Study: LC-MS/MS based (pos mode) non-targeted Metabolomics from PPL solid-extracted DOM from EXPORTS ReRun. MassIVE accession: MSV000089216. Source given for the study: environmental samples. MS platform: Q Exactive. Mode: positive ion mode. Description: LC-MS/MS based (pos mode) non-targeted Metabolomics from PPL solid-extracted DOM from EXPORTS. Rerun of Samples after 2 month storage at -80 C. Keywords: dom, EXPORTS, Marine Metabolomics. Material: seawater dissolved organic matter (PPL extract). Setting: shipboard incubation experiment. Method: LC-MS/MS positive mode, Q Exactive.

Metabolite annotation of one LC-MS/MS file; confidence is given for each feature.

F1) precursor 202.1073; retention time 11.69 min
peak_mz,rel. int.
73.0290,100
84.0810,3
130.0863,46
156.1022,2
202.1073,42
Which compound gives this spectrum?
Ion formula C9H16NO4+; adduct and structure open. Class: Carboxylic acids and derivatives.
Peak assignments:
- 202.1073 = C9H16NO4+ (precursor)
- 130.0863 = C6H12NO2+
- 73.0290 = C3H5O2+

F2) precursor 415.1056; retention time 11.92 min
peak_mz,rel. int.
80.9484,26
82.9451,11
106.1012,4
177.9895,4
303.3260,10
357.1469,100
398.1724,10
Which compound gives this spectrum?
Unassigned.

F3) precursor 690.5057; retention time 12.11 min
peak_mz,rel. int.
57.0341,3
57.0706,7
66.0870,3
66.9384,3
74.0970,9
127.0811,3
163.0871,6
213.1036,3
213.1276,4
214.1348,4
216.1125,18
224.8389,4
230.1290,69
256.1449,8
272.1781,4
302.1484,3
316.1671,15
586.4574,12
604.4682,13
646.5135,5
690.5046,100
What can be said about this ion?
Not annotated.

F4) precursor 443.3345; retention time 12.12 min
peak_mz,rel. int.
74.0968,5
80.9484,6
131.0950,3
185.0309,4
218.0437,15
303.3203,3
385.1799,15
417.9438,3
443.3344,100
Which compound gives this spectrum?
Unassigned.

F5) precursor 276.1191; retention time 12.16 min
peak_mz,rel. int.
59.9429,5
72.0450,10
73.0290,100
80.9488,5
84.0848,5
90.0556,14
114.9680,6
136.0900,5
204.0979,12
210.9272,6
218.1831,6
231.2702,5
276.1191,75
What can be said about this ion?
Ion formula C10H18N3O6+; adduct and structure open.
Peak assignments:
- 276.1191 = C10H18N3O6+ (precursor)
- 204.0979 = C7H14N3O4+
- 90.0556 = C3H8NO2+
- 73.0290 = C3H5O2+
- 72.0450 = C3H6NO+

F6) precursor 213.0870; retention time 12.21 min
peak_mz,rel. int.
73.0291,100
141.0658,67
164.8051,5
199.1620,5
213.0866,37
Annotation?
C9H13N2O4+; most likely C9H12N2O4 as [M+H]+. No structure assigned.
Peak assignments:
- 213.0866 = C9H13N2O4+ (precursor)
- 141.0658 = C6H9N2O2+
- 73.0291 = C3H5O2+

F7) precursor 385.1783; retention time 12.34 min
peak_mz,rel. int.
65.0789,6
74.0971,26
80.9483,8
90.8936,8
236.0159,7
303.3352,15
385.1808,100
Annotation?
Not annotated.

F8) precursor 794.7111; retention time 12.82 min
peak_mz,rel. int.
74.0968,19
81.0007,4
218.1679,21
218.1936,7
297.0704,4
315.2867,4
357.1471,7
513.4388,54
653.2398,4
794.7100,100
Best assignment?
No annotation.

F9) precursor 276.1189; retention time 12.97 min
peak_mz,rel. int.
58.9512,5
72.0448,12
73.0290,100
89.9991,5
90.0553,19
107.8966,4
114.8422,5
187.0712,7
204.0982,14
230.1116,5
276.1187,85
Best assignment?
Ion formula C10H18N3O6+; adduct and structure open.
Peak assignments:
- 276.1187 = C10H18N3O6+ (precursor)
- 204.0982 = C7H14N3O4+
- 187.0712 = C7H11N2O4+
- 90.0553 = C3H8NO2+
- 73.0290 = C3H5O2+
- 72.0448 = C3H6NO+

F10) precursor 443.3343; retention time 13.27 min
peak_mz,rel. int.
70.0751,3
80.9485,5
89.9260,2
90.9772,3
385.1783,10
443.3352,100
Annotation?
No annotation.

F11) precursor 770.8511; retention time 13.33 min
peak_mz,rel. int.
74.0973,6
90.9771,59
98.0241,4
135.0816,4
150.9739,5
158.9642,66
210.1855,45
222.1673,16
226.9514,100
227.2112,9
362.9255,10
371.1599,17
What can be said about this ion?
Unassigned.

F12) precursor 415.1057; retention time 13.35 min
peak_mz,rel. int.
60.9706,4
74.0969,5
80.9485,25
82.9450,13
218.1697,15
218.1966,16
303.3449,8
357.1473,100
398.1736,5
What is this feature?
Not annotated.

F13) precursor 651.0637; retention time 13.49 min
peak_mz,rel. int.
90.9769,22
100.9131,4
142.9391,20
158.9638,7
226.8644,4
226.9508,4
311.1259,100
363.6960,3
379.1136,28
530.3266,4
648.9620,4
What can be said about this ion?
Not annotated.

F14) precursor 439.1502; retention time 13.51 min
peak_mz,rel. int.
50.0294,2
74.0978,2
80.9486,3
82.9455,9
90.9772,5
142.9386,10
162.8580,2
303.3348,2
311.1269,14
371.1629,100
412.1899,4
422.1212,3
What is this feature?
Unknown.

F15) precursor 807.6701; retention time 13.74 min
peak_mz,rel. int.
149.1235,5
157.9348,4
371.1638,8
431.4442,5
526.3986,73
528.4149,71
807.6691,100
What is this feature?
Not annotated.

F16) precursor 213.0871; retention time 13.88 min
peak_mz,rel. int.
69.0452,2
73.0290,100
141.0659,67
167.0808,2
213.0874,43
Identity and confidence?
Ion formula C9H13N2O4+; adduct and structure open.
Peak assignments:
- 213.0874 = C9H13N2O4+ (precursor)
- 141.0659 = C6H9N2O2+
- 73.0290 = C3H5O2+

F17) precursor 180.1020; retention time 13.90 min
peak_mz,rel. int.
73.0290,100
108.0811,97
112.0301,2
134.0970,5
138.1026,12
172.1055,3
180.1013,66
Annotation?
Ion formula C10H14NO2+; adduct and structure open.
Peak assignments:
- 180.1013 = C10H14NO2+ (precursor)
- 134.0970 = C9H12N+
- 108.0811 = C7H10N+
- 73.0290 = C3H5O2+

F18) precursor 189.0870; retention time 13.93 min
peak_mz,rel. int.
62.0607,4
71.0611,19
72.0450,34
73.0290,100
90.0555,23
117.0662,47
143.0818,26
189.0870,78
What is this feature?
Ion formula C7H13N2O4+; adduct and structure open. Class: Carboxylic acids and derivatives.
Peak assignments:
- 189.0870 = C7H13N2O4+ (precursor)
- 143.0818 = C6H11N2O2+
- 117.0662 = C4H9N2O2+
- 90.0555 = C3H8NO2+
- 73.0290 = C3H5O2+
- 72.0450 = C3H6NO+
- 71.0611 = C3H7N2+
- 62.0607 = C2H8NO+

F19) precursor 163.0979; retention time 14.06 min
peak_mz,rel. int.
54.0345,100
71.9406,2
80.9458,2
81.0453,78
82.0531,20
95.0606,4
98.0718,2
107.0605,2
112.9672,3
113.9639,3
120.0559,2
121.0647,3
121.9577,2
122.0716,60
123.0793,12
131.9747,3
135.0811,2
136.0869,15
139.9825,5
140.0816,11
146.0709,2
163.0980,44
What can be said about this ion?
Ion formula C8H11N4+; adduct and structure open.
Peak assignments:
- 163.0980 = C8H11N4+ (precursor)
- 136.0869 = C7H10N3+
- 123.0793 = C6H9N3+•
- 122.0716 = C6H8N3+
- 95.0606 = C5H7N2+
- 81.0453 = C4H5N2+
- 54.0345 = C3H4N+

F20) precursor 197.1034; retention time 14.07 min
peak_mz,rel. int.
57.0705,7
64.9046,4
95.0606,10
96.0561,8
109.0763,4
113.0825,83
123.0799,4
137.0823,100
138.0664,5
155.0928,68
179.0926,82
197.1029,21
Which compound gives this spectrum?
C8H13N4O2+; most likely C8H12N4O2 as [M+H]+. No structure assigned.
Peak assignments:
- 197.1029 = C8H13N4O2+ (precursor)
- 179.0926 = C8H11N4O+
- 155.0928 = C6H11N4O+
- 138.0664 = C6H8N3O+
- 137.0823 = C6H9N4+
- 113.0825 = C4H9N4+
- 109.0763 = C6H9N2+
- 96.0561 = C4H6N3+
- 95.0606 = C5H7N2+
- 57.0705 = C4H9+
